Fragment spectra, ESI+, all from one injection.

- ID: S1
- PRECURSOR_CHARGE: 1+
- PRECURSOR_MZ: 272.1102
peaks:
60.056 / 2
70.065 / 20 "C4H8N+"
84.081 / 6 "C5H10N+ (C5H9NaO6 lost)"
86.096 / 4 "C5H12N+ (C5H7NaO6 lost)"
89.042 / 2
110.071 / 2
116.071 / 8 "C5H10NO2+ (C5H9NaO4 lost)"
128.070 / 4 "C6H10NO2+ (C4H9NaO4 lost)"
175.119 / 6
272.110 / 100 "C10H19NNaO6+ precursor"
Assignment: Ion formula C10H19NNaO6+; adduct and structure open. Another ion of the same compound would help confirm this. Retention time: 25 s.

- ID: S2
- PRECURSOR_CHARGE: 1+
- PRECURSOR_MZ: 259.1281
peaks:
70.065 / 20 "C4H8N+ (C7H11NO5 lost)"
84.044 / 19 "C4H6NO+ (C7H13NO4 lost)"
84.081 / 100 "C5H10N+ (C6H9NO5 lost)"
86.096 / 26 "C5H12N+ (C6H7NO5 lost)"
129.102 / 35 "C6H13N2O+ (C5H6O4 lost)"
130.086 / 22 "C6H12NO2+ (C5H7NO3 lost)"
147.113 / 33 "C6H15N2O2+ (C5H4O3 lost)"
199.107 / 19 "C9H15N2O3+ (C2H4O2 lost)"
212.128 / 17
259.128 / 78 "C11H19N2O5+ precursor"
Assignment: Ion C11H19N2O5+, likely [M+H]+ of C11H18N2O5; structure open. Retention time: 20 s.
Chance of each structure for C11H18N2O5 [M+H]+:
NCCCCC(NC(=O)C=CCC(=O)O)C(=O)O (in silico) 0.07
2-amino-6-(3-carboxybut-2-enoylamino)hexanoic acid, CC(=CC(=O)NCCCCC(N)C(=O)O)C(=O)O 0.04
something else 0.89

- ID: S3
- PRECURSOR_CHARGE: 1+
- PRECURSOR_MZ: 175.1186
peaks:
60.056 / 52
70.065 / 100 "C4H8N+ (C2H7N3O2 lost)"
84.044 / 27 "C4H6NO+ (C2H9N3O lost)"
87.044 / 23 "C4H7O2+ (C2H8N4 lost)"
98.060 / 24 "C5H8NO+ (CH7N3O lost)"
116.070 / 83 "C5H10NO2+ (CH5N3 lost)"
130.097 / 23 "C5H12N3O+ (CH3NO lost)"
157.061 / 24
158.081 / 22
175.119 / 65 "C6H15N4O2+ precursor"
Assignment: Ion formula C6H15N4O2+; adduct and structure open. Retention time: 18 s.

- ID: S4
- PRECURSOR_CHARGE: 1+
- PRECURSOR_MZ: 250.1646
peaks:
84.081 / 5
100.112 / 7 "C6H14N+ (C5H10O5 lost)"
176.092 / 16 "C7H14NO4+ (C4H10O lost)"
214.143 / 9 "C11H20NO3+ (2 H2O lost)"
232.117 / 5
232.154 / 100 "C11H22NO4+ (H2O lost)"
233.157 / 7
250.166 / 10 "C11H24NO5+ precursor"
Assignment: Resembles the [M+H]+ spectrum of *NC(C=O)C(O)C(O)C(O)CO with * = one 10:1 alkyl chain (m/z 318.2275); the precursor differs by -C5H8. So [M+H]+ of C11H23NO5. The link is tentative. Retention time: 27 s.

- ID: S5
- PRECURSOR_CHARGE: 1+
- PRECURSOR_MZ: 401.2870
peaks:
70.065 / 53 "C4H8N+"
72.081 / 26 "C4H10N+"
84.081 / 27 "C5H10N+"
86.096 / 68 "C5H12N+"
116.071 / 13 "C5H10NO2+"
156.112 / 11 "C7H14N3O+"
158.093 / 11 "C6H12N3O2+"
175.119 / 67 "C6H15N4O2+"
199.180 / 35 "C11H23N2O+"
401.287 / 100 "C18H37N6O4+ precursor"
Assignment: isoleucylleucylarginine, CCC(C)C(N)C(=O)NC(CC(C)C)C(=O)NC(CCCN=C(N)N)C(=O)O or a close isomer (C18H36N6O4, [M+H]+). Class: Polypeptides. Retention time: 28 s.
Chance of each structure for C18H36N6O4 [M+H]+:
leucylleucylarginine, CC(C)CC(N)C(=O)NC(CC(C)C)C(=O)NC(CCCN=C(N)N)C(=O)O 0.30
isoleucylleucylarginine, CCC(C)C(N)C(=O)NC(CC(C)C)C(=O)NC(CCCN=C(N)N)C(=O)O 0.04
leucylisoleucylarginine, CCC(C)C(NC(=O)C(N)CC(C)C)C(=O)NC(CCCN=C(N)N)C(=O)O 0.03
something else 0.63

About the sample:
Organism: Mus musculus
Instrument: Q Exactive
Study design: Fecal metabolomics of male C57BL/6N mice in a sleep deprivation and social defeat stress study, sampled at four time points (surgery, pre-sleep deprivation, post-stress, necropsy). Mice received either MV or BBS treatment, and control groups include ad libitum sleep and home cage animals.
Run details: time: necropsy; extract: methanol-water (1:1); strain: C57BL/6N; method: C18 reverse phase, positive mode, Q Exactive; latitude and longitude as deposited: 42.06 N, 87.67 W; sleep: sleep deprivation; treatment: BBS (control); material: stool
Title: ONR Primary - Stool
